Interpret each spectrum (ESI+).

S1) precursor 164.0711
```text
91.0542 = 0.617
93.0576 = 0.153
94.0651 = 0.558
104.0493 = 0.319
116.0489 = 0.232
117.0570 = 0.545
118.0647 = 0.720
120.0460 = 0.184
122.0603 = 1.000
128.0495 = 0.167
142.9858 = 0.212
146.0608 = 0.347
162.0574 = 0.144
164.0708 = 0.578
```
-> Ion formula C9H10NO2+; adduct and structure open. Eluted at 167 s.
Peak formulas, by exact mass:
- 91.0542 = C7H7+ loss of C2H3NO2
- 94.0651 = C6H8N+ loss of C3H2O2
- 104.0493 = C7H6N+ loss of C2H4O2
- 116.0489 = C8H6N+ loss of CH4O2
- 117.0570 = C8H7N+•
- 118.0647 = C8H8N+ loss of CH2O2
- 122.0603 = C7H8NO+ loss of C2H2O
- 128.0495 = C9H6N+ loss of 2 H2O
- 146.0608 = C9H8NO+ loss of H2O
- 164.0708 = C9H10NO2+ precursor

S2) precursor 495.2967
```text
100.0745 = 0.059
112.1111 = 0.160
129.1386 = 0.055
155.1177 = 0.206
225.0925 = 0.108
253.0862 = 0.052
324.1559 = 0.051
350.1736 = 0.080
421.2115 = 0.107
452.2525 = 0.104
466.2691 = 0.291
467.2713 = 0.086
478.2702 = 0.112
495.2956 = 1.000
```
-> Ion C28H39N4O4+, likely [M+H]+ of C28H38N4O4; structure open. Likely class: Macrolactams. Eluted at 170 s.
Peak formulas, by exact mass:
- 112.1111 = C7H14N+
- 129.1386 = C7H17N2+
- 155.1177 = C8H15N2O+
- 253.0862 = C16H13O3+
- 421.2115 = C25H29N2O4+ loss of C3H10N2
- 452.2525 = C26H34N3O4+ loss of C2H5N
- 466.2691 = C27H36N3O4+ loss of CH3N
- 478.2702 = C28H36N3O4+ loss of NH3
- 495.2956 = C28H39N4O4+ precursor
Ranked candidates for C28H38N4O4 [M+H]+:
- O=C1CC2NCCCNCCCCN(CCCN1)C(=O)CCc1ccc(O)c(c1)Oc1ccc2cc1 (in silico) 0.18
- something else 0.82

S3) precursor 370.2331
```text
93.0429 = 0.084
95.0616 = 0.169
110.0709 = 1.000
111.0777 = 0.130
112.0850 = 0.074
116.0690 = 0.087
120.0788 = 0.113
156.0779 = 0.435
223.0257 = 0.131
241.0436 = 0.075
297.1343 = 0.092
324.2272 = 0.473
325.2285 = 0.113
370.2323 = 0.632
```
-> Ion formula C18H32N3O5+; adduct and structure open. Eluted at 173 s.
Peak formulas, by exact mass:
- 110.0709 = C5H8N3+
- 324.2272 = C17H30N3O3+ loss of CH2O2
- 370.2323 = C18H32N3O5+ precursor

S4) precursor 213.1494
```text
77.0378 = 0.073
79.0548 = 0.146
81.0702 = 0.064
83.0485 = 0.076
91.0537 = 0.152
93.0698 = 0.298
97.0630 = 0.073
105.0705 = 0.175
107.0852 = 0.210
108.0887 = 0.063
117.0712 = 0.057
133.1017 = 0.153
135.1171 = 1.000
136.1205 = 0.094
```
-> Ion formula C12H21O3+; adduct and structure open. Eluted at 180 s.
Peak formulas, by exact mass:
- 77.0378 = C6H5+
- 79.0548 = C6H7+
- 81.0702 = C6H9+
- 83.0485 = C5H7O+
- 91.0537 = C7H7+
- 93.0698 = C7H9+
- 105.0705 = C8H9+
- 107.0852 = C8H11+
- 133.1017 = C10H13+ loss of C2H8O3
- 135.1171 = C10H15+ loss of C2H6O3
Ranked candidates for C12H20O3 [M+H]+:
- Dihydrojasmonic Acid, CCCCCC1C(=O)CCC1CC(=O)O 0.18
- something else 0.82

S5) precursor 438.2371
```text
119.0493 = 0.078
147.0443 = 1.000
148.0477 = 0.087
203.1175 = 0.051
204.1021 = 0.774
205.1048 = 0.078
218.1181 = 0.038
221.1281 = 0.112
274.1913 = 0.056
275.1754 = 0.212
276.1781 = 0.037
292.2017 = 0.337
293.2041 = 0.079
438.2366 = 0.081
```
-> Neutral formula C25H31N3O4 ([M+H]+); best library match Dicoumaroyl Spermidine, SMILES O=C(C=Cc1ccc(O)cc1)NCCCCNCCCNC(=O)C=Cc1ccc(O)cc1. Compound class: Benzene and substituted derivatives. Eluted at 200 s.
Peak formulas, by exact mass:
- 119.0493 = C8H7O+
- 147.0443 = C9H7O2+ coumaroyl acylium
- 203.1175 = C12H15N2O+
- 204.1021 = C12H14NO2+
- 221.1281 = C12H17N2O2+
- 274.1913 = C16H24N3O+
- 275.1754 = C16H23N2O2+
- 292.2017 = C16H26N3O2+
- 438.2366 = C25H32N3O4+ precursor

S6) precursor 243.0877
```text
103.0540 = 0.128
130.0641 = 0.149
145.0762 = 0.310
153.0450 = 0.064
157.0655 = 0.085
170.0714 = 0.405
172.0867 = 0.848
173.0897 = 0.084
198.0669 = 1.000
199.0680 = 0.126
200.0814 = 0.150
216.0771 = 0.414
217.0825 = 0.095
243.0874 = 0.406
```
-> C12H10N4O2, seen as [M+H]+. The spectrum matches lumichrome, Cc1cc2nc3nc(O)nc(O)c3nc2cc1C (MSI level 2). Class: Organoheterocyclic compounds > Pteridines and derivatives. Eluted at 212 s.
Peak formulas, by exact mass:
- 103.0540 = C8H7+
- 130.0641 = C9H8N+
- 145.0762 = C9H9N2+ loss of C3H2N2O2
- 170.0714 = C10H8N3+ loss of C2H3NO2
- 172.0867 = C10H10N3+ loss of C2HNO2
- 198.0669 = C11H8N3O+ loss of CH3NO
- 200.0814 = C11H10N3O+ loss of HNCO
- 216.0771 = C11H10N3O2+ loss of HCN
- 243.0874 = C12H11N4O2+ precursor

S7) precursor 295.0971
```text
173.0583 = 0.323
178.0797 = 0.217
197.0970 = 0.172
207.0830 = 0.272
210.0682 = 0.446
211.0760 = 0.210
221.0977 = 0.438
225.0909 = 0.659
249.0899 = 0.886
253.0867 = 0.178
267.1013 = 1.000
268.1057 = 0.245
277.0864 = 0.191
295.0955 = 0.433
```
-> Ion formula C18H15O4+; adduct and structure open. Eluted at 222 s.
Peak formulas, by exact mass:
- 197.0970 = C14H13O+ loss of C4H2O3
- 210.0682 = C14H10O2+•
- 211.0760 = C14H11O2+ loss of C4H4O2
- 225.0909 = C15H13O2+ loss of C3H2O2
- 249.0899 = C17H13O2+ loss of CH2O2
- 253.0867 = C16H13O3+ loss of C2H2O
- 267.1013 = C17H15O3+ loss of CO
- 277.0864 = C18H13O3+ loss of H2O
- 295.0955 = C18H15O4+ precursor

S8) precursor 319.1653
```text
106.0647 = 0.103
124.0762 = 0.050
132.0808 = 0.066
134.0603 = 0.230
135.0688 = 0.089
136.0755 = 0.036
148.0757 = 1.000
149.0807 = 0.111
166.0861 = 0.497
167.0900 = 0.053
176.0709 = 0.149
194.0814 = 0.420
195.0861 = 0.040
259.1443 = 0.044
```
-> Ion C17H23N2O4+, likely [M+H]+ of C17H22N2O4; structure open. Eluted at 230 s.
Peak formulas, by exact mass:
- 106.0647 = C7H8N+
- 124.0762 = C7H10NO+
- 132.0808 = C9H10N+
- 134.0603 = C8H8NO+
- 148.0757 = C9H10NO+
- 166.0861 = C9H12NO2+
- 176.0709 = C10H10NO2+
- 194.0814 = C10H12NO3+
- 259.1443 = C15H19N2O2+ loss of C2H4O2

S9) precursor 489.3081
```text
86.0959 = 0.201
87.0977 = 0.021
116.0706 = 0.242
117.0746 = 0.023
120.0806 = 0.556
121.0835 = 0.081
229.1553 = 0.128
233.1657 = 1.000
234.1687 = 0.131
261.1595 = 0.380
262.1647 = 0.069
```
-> Ion formula C26H41N4O5+; adduct and structure open. Eluted at 233 s.
Peak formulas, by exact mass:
- 86.0959 = C5H12N+
- 116.0706 = C5H10NO2+
- 120.0806 = C8H10N+
- 229.1553 = C11H21N2O3+
- 233.1657 = C14H21N2O+
- 261.1595 = C15H21N2O2+

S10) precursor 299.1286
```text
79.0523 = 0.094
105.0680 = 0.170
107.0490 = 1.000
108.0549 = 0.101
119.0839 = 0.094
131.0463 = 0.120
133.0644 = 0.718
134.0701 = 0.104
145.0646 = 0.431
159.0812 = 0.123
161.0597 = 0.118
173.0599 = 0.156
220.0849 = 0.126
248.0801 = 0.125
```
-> Ion formula C18H19O4+; adduct and structure open. Eluted at 235 s.
Peak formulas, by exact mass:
- 107.0490 = C7H7O+
- 133.0644 = C9H9O+
- 145.0646 = C10H9O+
- 159.0812 = C11H11O+
- 161.0597 = C10H9O2+
- 173.0599 = C11H9O2+
Ranked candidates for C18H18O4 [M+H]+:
- Enterolactone, O=C1OCC(Cc2cccc(O)c2)C1Cc1cccc(O)c1 0.28
- 3,4-bis[(4-hydroxyphenyl)methyl]oxolan-2-one, O=C1OCC(Cc2ccc(O)cc2)C1Cc1ccc(O)cc1 0.08
- something else 0.64

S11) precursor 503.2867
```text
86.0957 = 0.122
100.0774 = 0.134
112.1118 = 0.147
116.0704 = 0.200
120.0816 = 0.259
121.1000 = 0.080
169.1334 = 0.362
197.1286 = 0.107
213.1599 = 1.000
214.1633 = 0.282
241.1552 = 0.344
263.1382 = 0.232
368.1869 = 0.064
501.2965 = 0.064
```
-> Ion C26H39N4O6+, likely [M+H]+ of C26H38N4O6; structure open. Eluted at 242 s.
Peak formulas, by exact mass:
- 86.0957 = C5H12N+
- 112.1118 = C7H14N+
- 116.0704 = C5H10NO2+
- 120.0816 = C8H10N+
- 169.1334 = C9H17N2O+
- 197.1286 = C10H17N2O2+
- 213.1599 = C11H21N2O2+
- 241.1552 = C12H21N2O3+
- 263.1382 = C14H19N2O3+
- 368.1869 = C22H26NO4+

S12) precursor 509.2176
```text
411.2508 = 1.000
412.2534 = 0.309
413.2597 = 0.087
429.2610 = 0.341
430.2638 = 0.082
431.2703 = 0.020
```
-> Ion C24H38NaO8S+, likely [M+Na]+ of C24H38O8S; structure open. Likely class: Steroids and steroid derivatives. Eluted at 269 s.
Peak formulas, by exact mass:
- 411.2508 = C24H36NaO4+ loss of H2O4S
- 429.2610 = C24H38NaO5+ loss of SO3
Ranked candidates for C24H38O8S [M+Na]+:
- CC(CCC(=O)O)C1CCC2C3C(O)CC4CC(OS(=O)(=O)O)CCC4(C)C3CC(=O)C12C (in silico) 0.13
- CC(CCC(=O)O)C1CCC2C3C(OS(=O)(=O)O)CC4CC(=O)CCC4(C)C3CC(O)C12C 0.13
- CC(CCC(=O)O)C1CCC2C3C(=O)CC4CC(O)CCC4(C)C3CC(OS(=O)(=O)O)C12C (in silico) 0.03
- something else 0.71

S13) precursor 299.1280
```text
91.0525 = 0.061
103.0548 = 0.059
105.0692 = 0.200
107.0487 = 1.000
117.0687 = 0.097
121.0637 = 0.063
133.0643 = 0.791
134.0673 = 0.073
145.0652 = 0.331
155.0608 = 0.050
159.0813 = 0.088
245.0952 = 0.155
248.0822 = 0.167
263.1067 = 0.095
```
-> Tentative: Enterolactone (C18H18O4, [M+H]+), c1(O)cccc(CC2C(=O)OCC2Cc2cccc(O)c2)c1, or a close isomer. Belongs to Furanoid lignans. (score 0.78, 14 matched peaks). Eluted at 272 s.
Peak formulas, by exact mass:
- 105.0692 = C8H9+
- 107.0487 = C7H7O+
- 133.0643 = C9H9O+
- 145.0652 = C10H9O+
- 159.0813 = C11H11O+
- 245.0952 = C18H13O+ loss of 3 H2O
- 248.0822 = C17H12O2+•
- 263.1067 = C18H15O2+ loss of 2 H2O

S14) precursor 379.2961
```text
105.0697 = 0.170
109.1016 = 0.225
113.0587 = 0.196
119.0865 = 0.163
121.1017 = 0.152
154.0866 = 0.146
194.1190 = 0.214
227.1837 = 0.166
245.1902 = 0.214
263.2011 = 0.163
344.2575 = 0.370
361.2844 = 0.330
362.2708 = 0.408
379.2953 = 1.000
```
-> Ion formula C22H39N2O3+; adduct and structure open. Eluted at 289 s.
Peak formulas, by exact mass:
- 105.0697 = C8H9+
- 109.1016 = C8H13+
- 113.0587 = C6H9O2+
- 121.1017 = C9H13+
- 154.0866 = C8H12NO2+
- 245.1902 = C17H25O+
- 263.2011 = C17H27O2+
- 344.2575 = C22H34NO2+ loss of H2O + NH3
- 361.2844 = C22H37N2O2+ loss of H2O
- 362.2708 = C22H36NO3+ loss of NH3
- 379.2953 = C22H39N2O3+ precursor

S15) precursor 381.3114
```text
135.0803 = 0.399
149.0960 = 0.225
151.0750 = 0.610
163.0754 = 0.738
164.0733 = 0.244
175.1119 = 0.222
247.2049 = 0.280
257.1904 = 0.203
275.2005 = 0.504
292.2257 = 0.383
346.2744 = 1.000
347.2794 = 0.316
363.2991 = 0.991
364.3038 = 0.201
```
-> Ion formula probably C22H41N2O3+. Eluted at 311 s.
Peak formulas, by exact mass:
- 135.0803 = C9H11O+
- 149.0960 = C10H13O+
- 151.0750 = C9H11O2+
- 163.0754 = C10H11O2+
- 175.1119 = C12H15O+
- 247.2049 = C17H27O+
- 292.2257 = C18H30NO2+ loss of C4H11NO
- 346.2744 = C22H36NO2+ loss of H2O + NH3
- 363.2991 = C22H39N2O2+ loss of H2O

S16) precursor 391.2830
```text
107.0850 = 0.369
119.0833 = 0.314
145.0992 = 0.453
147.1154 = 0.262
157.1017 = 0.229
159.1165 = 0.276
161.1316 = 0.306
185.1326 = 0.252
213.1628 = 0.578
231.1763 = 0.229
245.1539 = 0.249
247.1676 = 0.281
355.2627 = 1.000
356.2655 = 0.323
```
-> cholic acid, CC(CCC(=O)O)C1CCC2C3C(O)CC4CC(O)CCC4(C)C3CC(O)C12C or a close isomer (C24H40O5, [M+H-H2O]+). Eluted at 316 s.
Peak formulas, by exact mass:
- 107.0850 = C8H11+
- 157.1017 = C12H13+
- 159.1165 = C12H15+
- 161.1316 = C12H17+
- 185.1326 = C14H17+
- 213.1628 = C16H21+
- 245.1539 = C16H21O2+
- 355.2627 = C24H35O2+ loss of 2 H2O
Ranked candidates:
- 3alpha,12alpha-Dihydroxy-5beta-chol-8-en-24-oic Acid, CC(CCC(=O)O)C1CCC2C3=C(CC(O)C21C)C1(C)CCC(O)CC1CC3 as [M+H]+ 0.16
- cholic acid, CC(CCC(=O)O)C1CCC2C3C(O)CC4CC(O)CCC4(C)C3CC(O)C12C as [M+H-H2O]+ 0.10
- avicholic acid, CC(CCC(=O)O)C1C(O)CC2C3C(O)CC4CC(O)CCC4(C)C3CCC21C as [M+H-H2O]+ 0.03
- something else 0.71

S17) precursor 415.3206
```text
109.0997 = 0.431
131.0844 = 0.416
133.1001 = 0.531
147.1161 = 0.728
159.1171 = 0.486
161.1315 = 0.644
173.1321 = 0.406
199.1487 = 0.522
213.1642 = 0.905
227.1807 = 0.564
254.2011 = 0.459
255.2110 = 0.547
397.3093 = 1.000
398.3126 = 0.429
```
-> Ion formula C27H43O3+; adduct and structure open. Likely class: Steroids and steroid derivatives. Eluted at 321 s.
Peak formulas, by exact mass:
- 147.1161 = C11H15+
- 159.1171 = C12H15+
- 161.1315 = C12H17+
- 173.1321 = C13H17+
- 199.1487 = C15H19+
- 213.1642 = C16H21+
- 227.1807 = C17H23+
- 255.2110 = C19H27+
- 397.3093 = C27H41O2+ loss of H2O

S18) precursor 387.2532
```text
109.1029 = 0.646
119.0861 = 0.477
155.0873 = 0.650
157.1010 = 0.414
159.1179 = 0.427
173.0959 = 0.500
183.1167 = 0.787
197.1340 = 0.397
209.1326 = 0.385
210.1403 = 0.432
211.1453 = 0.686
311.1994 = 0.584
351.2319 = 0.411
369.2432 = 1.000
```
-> Ion formula C24H35O4+; adduct and structure open. Eluted at 324 s.
Peak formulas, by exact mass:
- 119.0861 = C9H11+
- 157.1010 = C12H13+
- 173.0959 = C12H13O+
- 183.1167 = C14H15+
- 209.1326 = C16H17+
- 210.1403 = C16H18+•
- 311.1994 = C21H27O2+ loss of C3H8O2
- 351.2319 = C24H31O2+ loss of 2 H2O
- 369.2432 = C24H33O3+ loss of H2O
Ranked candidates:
- 12alpha-hydroxy-3-oxochola-4,6-dien-24-oate, CC(CCC(=O)O)C1CCC2C3C=CC4=CC(=O)CCC4(C)C3CC(O)C12C as [M+H]+ 0.30
- 7alpha,12alpha-dihydroxy-3-oxochol-4-en-24-oate, CC(CCC(=O)O)C1CCC2C3C(O)CC4=CC(=O)CCC4(C)C3CC(O)C12C as [M+H-H2O]+ 0.05
- something else 0.65

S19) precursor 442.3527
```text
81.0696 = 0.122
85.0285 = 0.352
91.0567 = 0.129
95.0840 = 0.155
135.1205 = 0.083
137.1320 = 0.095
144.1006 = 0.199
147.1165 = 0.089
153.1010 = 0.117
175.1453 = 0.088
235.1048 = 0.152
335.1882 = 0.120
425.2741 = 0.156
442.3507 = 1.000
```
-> [M+H]+ of CAR 18:1;O, C25H47NO5 (rule-based lipid annotation). Eluted at 335 s.
Peak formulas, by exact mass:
- 81.0696 = C6H9+
- 85.0285 = C4H5O2+
- 137.1320 = C10H17+
- 147.1165 = C11H15+
- 442.3507 = C25H48NO5+ precursor

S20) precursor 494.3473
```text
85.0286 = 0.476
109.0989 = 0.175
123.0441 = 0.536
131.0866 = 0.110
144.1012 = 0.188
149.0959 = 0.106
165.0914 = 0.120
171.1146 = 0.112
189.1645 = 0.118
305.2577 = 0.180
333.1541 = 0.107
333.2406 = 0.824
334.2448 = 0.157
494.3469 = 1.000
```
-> [M+H]+ of CAR 21:4;O2, C28H47NO6 (rule-based lipid annotation). Only the carbons, unsaturation and extra oxygens of the chain are known. Eluted at 335 s.
Peak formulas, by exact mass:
- 85.0286 = C4H5O2+
- 123.0441 = C7H7O2+
- 144.1012 = C7H14NO2+
- 149.0959 = C10H13O+
- 165.0914 = C10H13O2+
- 189.1645 = C14H21+
- 333.2406 = C21H33O3+
- 494.3469 = C28H48NO6+ precursor

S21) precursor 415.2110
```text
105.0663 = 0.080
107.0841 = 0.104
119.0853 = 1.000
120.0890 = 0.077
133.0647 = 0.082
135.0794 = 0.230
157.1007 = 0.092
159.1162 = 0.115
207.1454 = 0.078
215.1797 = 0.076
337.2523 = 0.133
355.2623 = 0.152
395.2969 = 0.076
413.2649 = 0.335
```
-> Ion formula C24H31O6+; adduct and structure open. Eluted at 352 s.
Peak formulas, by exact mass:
- 119.0853 = C9H11+
- 133.0647 = C9H9O+
- 157.1007 = C12H13+
- 159.1162 = C12H15+
- 215.1797 = C16H23+
Ranked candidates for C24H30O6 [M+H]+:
- Dimethyldibenzylidene sorbitol, Cc1ccc(C2OC3COC(c4ccc(C)c(C)c4)OC3C(C(O)CO)O2)cc1C 0.11
- something else 0.89

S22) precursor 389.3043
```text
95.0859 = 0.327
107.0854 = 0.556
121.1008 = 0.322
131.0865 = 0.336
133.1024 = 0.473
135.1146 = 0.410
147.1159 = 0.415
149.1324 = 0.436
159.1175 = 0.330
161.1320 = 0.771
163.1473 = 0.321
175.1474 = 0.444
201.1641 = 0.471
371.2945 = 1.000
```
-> Ion formula C25H41O3+; adduct and structure open. Likely class: Steroids and steroid derivatives. Eluted at 381 s.
Peak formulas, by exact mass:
- 95.0859 = C7H11+
- 107.0854 = C8H11+
- 121.1008 = C9H13+
- 147.1159 = C11H15+
- 149.1324 = C11H17+
- 159.1175 = C12H15+
- 161.1320 = C12H17+
- 163.1473 = C12H19+
- 175.1474 = C13H19+
- 201.1641 = C15H21+
- 371.2945 = C25H39O2+ loss of H2O

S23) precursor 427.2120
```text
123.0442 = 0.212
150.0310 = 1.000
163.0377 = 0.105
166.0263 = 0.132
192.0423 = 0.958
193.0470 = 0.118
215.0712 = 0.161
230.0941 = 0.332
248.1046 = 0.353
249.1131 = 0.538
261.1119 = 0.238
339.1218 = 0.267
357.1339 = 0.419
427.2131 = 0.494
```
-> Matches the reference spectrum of 8-(2,4-dihydroxy-6-pentylphenoxy)-6-hydroxy-3-pentylisochromen-1-one. Formula C25H30O6, ion [M+H]+, structure CCCCCc1cc2cc(O)cc(Oc3c(O)cc(O)cc3CCCCC)c2c(=O)o1. Eluted at 397 s.
Peak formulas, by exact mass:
- 123.0442 = C7H7O2+
- 150.0310 = C8H6O3+•
- 166.0263 = C8H6O4+•
- 192.0423 = C10H8O4+•
- 215.0712 = C13H11O3+
- 230.0941 = C14H14O3+•
- 248.1046 = C14H16O4+•
- 249.1131 = C14H17O4+
- 261.1119 = C15H17O4+
- 339.1218 = C20H19O5+ loss of C5H12O
- 357.1339 = C20H21O6+ loss of C5H10
- 427.2131 = C25H31O6+ precursor

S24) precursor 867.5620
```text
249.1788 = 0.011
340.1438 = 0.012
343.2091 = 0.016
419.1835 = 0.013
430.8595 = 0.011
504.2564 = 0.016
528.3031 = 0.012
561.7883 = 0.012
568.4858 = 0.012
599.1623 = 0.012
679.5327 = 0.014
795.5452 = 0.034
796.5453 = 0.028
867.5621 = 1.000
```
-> Unassigned. Eluted at 407 s.

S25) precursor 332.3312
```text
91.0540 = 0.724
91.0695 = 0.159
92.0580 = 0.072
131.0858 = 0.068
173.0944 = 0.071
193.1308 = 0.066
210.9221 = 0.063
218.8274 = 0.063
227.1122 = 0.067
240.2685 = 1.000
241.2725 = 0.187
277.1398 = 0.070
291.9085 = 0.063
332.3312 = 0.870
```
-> Ion formula C23H42N+; adduct and structure open. Eluted at 416 s.
Peak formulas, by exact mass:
- 91.0540 = C7H7+
- 131.0858 = C10H11+
- 240.2685 = C16H34N+ loss of C7H8
- 332.3312 = C23H42N+ precursor

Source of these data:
Organism: Mus musculus
Acquired on: maXis
This injection: treatment: drinking water only (control); material: feces; treatment stage: Post-treatment; time: day after treatment: d17; method: C18 reverse phase, positive ESI LC-MS/MS
Tags: Metabolomics
